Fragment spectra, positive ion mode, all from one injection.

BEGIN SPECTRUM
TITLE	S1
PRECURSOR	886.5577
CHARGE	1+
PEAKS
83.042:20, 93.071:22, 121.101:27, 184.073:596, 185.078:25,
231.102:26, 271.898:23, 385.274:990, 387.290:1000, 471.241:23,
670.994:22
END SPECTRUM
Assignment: The ion is C50H81NO10P+. Class: Glycerophospholipids. Confidence 1.00. Retention 946 s.
Assigned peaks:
385.274: C25H37O3+
387.290: C25H39O3+

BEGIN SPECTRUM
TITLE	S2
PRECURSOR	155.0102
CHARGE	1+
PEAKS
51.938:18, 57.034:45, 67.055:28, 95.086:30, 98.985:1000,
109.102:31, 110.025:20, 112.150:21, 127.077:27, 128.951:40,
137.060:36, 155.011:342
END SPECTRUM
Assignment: The ion is C3H8O5P+. May be an in-source fragment. Confidence 0.94. Retention 953 s.
Assigned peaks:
57.034: C3H5O+ loss of H3PO4
98.985: H4O4P+ loss of C3H4O
155.011: C3H8O5P+ (precursor)

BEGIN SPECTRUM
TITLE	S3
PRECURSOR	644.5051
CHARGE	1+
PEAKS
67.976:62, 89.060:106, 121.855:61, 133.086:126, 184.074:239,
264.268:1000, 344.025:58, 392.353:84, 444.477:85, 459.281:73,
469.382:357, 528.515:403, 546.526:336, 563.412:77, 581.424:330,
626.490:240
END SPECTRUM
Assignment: Likely formula C36H70NO6P ([M+H]+, ion C36H71NO6P+). Class: Sphingolipids. Confidence 0.93. Retention 954 s.
Assigned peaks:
264.268: C18H34N+
392.353: C25H46NO2+
469.382: C28H54O3P+ loss of C8H17NO3
546.526: C36H68NO2+ loss of H3PO4
626.490: C36H69NO5P+ loss of H2O

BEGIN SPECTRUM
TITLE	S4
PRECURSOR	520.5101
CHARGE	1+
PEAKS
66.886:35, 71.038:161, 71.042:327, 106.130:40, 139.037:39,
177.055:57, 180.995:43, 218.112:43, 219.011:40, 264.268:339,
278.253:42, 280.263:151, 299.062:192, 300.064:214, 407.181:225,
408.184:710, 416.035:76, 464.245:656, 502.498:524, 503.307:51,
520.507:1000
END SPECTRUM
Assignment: Level 3: Cer 18:1;O2/16:0 | C34H67NO3 | [M+H-H2O]+. Retention 955 s.
Assigned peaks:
264.268: C18H34N+
280.263: C18H34NO+
502.498: C34H64NO+ loss of H2O
520.507: C34H66NO2+ (precursor)

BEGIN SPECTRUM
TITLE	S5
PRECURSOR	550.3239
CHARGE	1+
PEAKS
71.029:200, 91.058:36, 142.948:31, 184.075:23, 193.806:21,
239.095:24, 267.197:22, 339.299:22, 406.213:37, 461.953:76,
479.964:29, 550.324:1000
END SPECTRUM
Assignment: No confident match or formula. Retention 955 s.

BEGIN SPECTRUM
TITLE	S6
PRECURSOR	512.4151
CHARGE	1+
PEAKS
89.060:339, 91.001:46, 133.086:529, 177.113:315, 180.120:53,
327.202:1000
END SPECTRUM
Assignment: Likely formula C26H54O8 ([M+NH4]+, ion C26H58NO8+). Class: Organooxygen compounds. Confidence 0.94. Retention 956 s.
Candidates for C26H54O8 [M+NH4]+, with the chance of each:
Dodecylheptaglycol, CCCCCCCCCCCCOCCOCCOCCOCCOCCOCCOCCO: 0.30
CCCCCCCCCCC(C)OCCOCCOCCOCCOCCOCCOCCO (in silico): 0.05
none of these: 0.65
Assigned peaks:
89.060: C4H9O2+
133.086: C6H13O3+
177.113: C8H17O4+
327.202: C14H31O8+ loss of C12H27N

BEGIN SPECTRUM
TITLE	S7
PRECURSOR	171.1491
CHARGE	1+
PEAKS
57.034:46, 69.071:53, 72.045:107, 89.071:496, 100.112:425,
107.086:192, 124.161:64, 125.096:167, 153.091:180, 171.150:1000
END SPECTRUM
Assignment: Likely formula C9H18N2O ([M+H]+, ion C9H19N2O+). Confidence 0.96. Retention 960 s.
Candidates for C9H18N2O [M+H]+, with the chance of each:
1-Cyclohexyl-3-ethylurea, CCNC(=O)NC1CCCCC1: 0.14
2-amino-N-cyclohexylpropanamide, CC(N)C(=O)NC1CCCCC1: 0.06
none of these: 0.80
Assigned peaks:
57.034: C3H5O+ loss of C6H14N2
69.071: C5H9+ loss of C4H10N2O
72.045: C3H6NO+ loss of C6H13N
89.071: C3H9N2O+ loss of C6H10
100.112: C6H14N+ loss of C3H5NO
107.086: C8H11+ loss of CH8N2O
125.096: C8H13O+ loss of CH6N2
171.150: C9H19N2O+ (precursor)

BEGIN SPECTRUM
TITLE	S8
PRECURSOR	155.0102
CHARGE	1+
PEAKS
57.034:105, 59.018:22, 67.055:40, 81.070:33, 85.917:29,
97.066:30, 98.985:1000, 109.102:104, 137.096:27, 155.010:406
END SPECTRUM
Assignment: The ion is C3H8O5P+. May be an in-source fragment. Confidence 0.94. Retention 964 s.
Assigned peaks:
57.034: C3H5O+ loss of H3PO4
98.985: H4O4P+ loss of C3H4O
155.010: C3H8O5P+ (precursor)

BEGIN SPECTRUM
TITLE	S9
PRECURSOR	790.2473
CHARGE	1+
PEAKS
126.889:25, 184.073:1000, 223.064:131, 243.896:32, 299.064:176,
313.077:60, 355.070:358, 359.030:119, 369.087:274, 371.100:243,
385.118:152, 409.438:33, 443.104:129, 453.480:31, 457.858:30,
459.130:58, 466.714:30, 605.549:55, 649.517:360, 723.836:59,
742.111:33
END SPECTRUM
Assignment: No annotation. Retention 965 s.

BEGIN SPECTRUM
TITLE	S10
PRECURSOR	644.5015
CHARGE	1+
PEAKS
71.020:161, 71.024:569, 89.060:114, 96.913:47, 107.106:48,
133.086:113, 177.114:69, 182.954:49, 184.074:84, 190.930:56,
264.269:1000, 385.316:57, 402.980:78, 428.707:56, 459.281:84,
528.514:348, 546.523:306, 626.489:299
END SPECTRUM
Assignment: Likely formula C36H70NO6P ([M+H]+, ion C36H71NO6P+). Confidence 0.93. Retention 967 s.
Assigned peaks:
264.269: C18H34N+
546.523: C36H68NO2+ loss of H3PO4
626.489: C36H69NO5P+ loss of H2O

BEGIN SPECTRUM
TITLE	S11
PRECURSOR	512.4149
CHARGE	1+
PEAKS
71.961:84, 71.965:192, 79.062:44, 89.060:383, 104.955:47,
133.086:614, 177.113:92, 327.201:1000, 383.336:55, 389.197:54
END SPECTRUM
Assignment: Likely formula C26H54O8 ([M+NH4]+, ion C26H58NO8+). Class: Organooxygen compounds. Confidence 0.92. Retention 967 s.
Candidates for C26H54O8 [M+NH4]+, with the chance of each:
Dodecylheptaglycol, CCCCCCCCCCCCOCCOCCOCCOCCOCCOCCOCCO: 0.30
CCCCCCCCCCC(C)OCCOCCOCCOCCOCCOCCOCCO (in silico): 0.05
none of these: 0.65
Assigned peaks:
89.060: C4H9O2+
133.086: C6H13O3+
177.113: C8H17O4+
327.201: C14H31O8+ loss of C12H27N

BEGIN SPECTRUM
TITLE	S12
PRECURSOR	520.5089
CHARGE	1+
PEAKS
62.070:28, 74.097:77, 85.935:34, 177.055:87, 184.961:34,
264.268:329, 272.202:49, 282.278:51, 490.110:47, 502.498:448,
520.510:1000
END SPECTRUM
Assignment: ceramide; Cer 18:1;O2/16:0; C34H67NO3; [M+H-H2O]+. Retention 969 s.
Assigned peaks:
74.097: C4H12N+
264.268: C18H34N+
282.278: C18H36NO+
502.498: C34H64NO+ loss of H2O
520.510: C34H66NO2+ (precursor)

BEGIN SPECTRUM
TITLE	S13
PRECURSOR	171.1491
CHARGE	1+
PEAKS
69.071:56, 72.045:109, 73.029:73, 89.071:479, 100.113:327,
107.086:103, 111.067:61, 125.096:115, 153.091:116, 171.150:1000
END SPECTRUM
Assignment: Likely formula C9H18N2O ([M+H]+, ion C9H19N2O+). Confidence 0.93. Retention 973 s.
Candidates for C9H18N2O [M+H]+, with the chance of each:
2-amino-N-cyclohexylpropanamide, CC(N)C(=O)NC1CCCCC1: 0.26
1-Cyclohexyl-3-ethylurea, CCNC(=O)NC1CCCCC1: 0.07
3-amino-N-cyclohexylpropanamide, NCCC(=O)NC1CCCCC1: 0.04
3-Cyclohexyl-1,1-dimethylurea, CN(C)C(=O)NC1CCCCC1: 0.03
none of these: 0.60
Assigned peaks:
69.071: C5H9+ loss of C4H10N2O
72.045: C3H6NO+ loss of C6H13N
89.071: C3H9N2O+ loss of C6H10
100.113: C6H14N+ loss of C3H5NO
107.086: C8H11+ loss of CH8N2O
125.096: C8H13O+ loss of CH6N2
171.150: C9H19N2O+ (precursor)

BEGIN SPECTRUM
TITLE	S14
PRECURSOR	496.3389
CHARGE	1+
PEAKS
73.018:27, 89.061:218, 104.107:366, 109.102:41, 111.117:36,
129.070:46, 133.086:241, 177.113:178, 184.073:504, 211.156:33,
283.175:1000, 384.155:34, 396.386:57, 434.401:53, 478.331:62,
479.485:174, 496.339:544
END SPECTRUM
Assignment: LPC 16:0, C24H50NO7P, [M+H]+; lysophosphatidylcholine by its class-specific fragments. Retention 976 s.
Assigned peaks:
104.107: C5H14NO+
109.102: C8H13+
129.070: C10H9+
478.331: C24H49NO6P+ loss of H2O
496.339: C24H51NO7P+ (precursor)

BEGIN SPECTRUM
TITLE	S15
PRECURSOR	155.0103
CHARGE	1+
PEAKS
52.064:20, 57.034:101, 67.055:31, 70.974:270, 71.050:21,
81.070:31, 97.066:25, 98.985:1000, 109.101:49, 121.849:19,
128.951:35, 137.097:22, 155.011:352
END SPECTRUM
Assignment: The ion is C3H8O5P+. Confidence 0.99. Retention 977 s.
Candidates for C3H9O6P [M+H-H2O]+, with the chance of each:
Glycerol 3-phosphate, O=P(O)(O)OCC(O)CO: 0.30
none of these: 0.70
Assigned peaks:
57.034: C3H5O+ loss of H3PO4
98.985: H4O4P+ loss of C3H4O
155.011: C3H8O5P+ (precursor)

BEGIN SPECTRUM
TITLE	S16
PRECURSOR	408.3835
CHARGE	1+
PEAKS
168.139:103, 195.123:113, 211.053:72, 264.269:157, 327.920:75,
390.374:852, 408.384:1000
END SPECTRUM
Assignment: The ion is C26H50NO2+. Confidence 0.99. Retention 977 s.
Assigned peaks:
168.139: C10H18NO+
264.269: C18H34N+ loss of C8H16O2
390.374: C26H48NO+ loss of H2O
408.384: C26H50NO2+ (precursor)

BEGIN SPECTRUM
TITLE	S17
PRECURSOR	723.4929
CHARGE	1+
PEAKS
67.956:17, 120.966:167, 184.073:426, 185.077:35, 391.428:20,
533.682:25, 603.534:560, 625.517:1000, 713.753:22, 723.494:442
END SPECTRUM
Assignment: No confident match or formula. Retention 977 s.

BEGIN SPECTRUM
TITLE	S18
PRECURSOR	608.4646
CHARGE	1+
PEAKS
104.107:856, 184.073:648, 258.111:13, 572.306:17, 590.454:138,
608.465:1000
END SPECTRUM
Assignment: [M+H]+ of LPC 24:0, C32H66NO7P (rule-based lipid annotation). Retention 978 s.
Assigned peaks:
104.107: C5H14NO+
590.454: C32H65NO6P+ loss of H2O
608.465: C32H67NO7P+ (precursor)

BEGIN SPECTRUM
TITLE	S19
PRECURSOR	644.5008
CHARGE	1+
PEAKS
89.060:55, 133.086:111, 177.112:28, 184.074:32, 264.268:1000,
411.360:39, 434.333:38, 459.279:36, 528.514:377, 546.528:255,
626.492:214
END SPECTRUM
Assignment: Likely formula C36H70NO6P ([M+H]+, ion C36H71NO6P+). Class: Sphingolipids. Confidence 0.97. Retention 982 s.
Assigned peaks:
264.268: C18H34N+
626.492: C36H69NO5P+ loss of H2O

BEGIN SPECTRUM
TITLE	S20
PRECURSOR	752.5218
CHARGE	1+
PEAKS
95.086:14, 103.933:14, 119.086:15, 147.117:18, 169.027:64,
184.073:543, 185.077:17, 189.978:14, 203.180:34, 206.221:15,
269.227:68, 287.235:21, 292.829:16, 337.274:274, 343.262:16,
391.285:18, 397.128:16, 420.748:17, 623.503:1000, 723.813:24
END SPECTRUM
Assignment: The ion is C42H75NO8P+. Confidence 0.94. Retention 987 s.
Assigned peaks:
169.027: C4H10O5P+
269.227: C20H29+
337.274: C21H37O3+

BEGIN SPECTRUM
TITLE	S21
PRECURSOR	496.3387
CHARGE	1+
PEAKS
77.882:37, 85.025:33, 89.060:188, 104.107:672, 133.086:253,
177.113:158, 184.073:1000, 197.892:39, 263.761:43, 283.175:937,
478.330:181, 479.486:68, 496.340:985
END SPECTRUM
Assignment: Fragments are those of a lysophosphatidylcholine. Mass fits LPC 16:0, C24H50NO7P, as [M+H]+. Retention 989 s.
Assigned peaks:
104.107: C5H14NO+
478.330: C24H49NO6P+ loss of H2O
496.340: C24H51NO7P+ (precursor)

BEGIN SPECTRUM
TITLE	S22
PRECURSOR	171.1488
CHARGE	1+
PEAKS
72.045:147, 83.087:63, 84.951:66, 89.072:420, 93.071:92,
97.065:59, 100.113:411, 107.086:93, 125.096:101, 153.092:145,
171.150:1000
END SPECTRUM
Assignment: Likely formula C9H18N2O ([M+H]+, ion C9H19N2O+). Confidence 0.94. Retention 990 s.
Candidates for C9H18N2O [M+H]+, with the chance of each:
2-amino-N-cyclohexylpropanamide, CC(N)C(=O)NC1CCCCC1: 0.09
3-Cyclohexyl-1,1-dimethylurea, CN(C)C(=O)NC1CCCCC1: 0.05
none of these: 0.86
Assigned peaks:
72.045: C3H6NO+ loss of C6H13N
89.072: C3H9N2O+ loss of C6H10
93.071: C7H9+ loss of C2H10N2O
97.065: C6H9O+ loss of C3H10N2
100.113: C6H14N+ loss of C3H5NO
107.086: C8H11+ loss of CH8N2O
125.096: C8H13O+ loss of CH6N2
171.150: C9H19N2O+ (precursor)

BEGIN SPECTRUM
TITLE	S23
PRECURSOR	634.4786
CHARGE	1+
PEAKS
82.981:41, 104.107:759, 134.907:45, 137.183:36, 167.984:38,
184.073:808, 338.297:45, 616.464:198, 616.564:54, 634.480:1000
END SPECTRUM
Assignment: Likely formula C34H68NO7P ([M+H]+, ion C34H69NO7P+). Class: Glycerophospholipids. Confidence 0.99. Retention 991 s.
Assigned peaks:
104.107: C5H14NO+
634.480: C34H69NO7P+ (precursor)

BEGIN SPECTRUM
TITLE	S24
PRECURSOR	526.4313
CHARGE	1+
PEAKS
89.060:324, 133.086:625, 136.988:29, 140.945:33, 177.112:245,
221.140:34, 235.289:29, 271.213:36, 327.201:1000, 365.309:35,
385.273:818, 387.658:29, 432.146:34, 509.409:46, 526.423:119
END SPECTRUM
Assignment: Likely formula C27H56O8 ([M+NH4]+, ion C27H60NO8+). Class: Organooxygen compounds. Confidence 0.92. Retention 998 s.
Candidates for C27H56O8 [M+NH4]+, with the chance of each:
CCCCCCCCCCCCCOCCOCCOCCOCCOCCOCCOCCO: 0.19
CCCCCCCCCCCC(C)OCCOCCOCCOCCOCCOCCOCCO (in silico): 0.10
none of these: 0.71
Assigned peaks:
327.201: C14H31O8+ loss of C13H29N

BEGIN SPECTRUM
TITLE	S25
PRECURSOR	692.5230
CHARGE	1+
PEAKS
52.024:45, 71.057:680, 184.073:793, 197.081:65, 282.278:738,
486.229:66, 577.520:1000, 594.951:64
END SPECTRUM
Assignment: PC 29:0, C37H74NO8P, [M+H]+; phosphatidylcholine by its class-specific fragments. Retention 1001 s.
Assigned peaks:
197.081: C10H13O4+
282.278: C18H36NO+

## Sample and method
Organism: Mus musculus
MS platform: Q Exactive
Study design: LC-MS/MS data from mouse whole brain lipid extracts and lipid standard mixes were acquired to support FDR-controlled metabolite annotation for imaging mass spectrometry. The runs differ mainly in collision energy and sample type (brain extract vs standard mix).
Extract: chloroform lipid extract, 3x diluted
Genotype: wild type
Material: whole brain
Data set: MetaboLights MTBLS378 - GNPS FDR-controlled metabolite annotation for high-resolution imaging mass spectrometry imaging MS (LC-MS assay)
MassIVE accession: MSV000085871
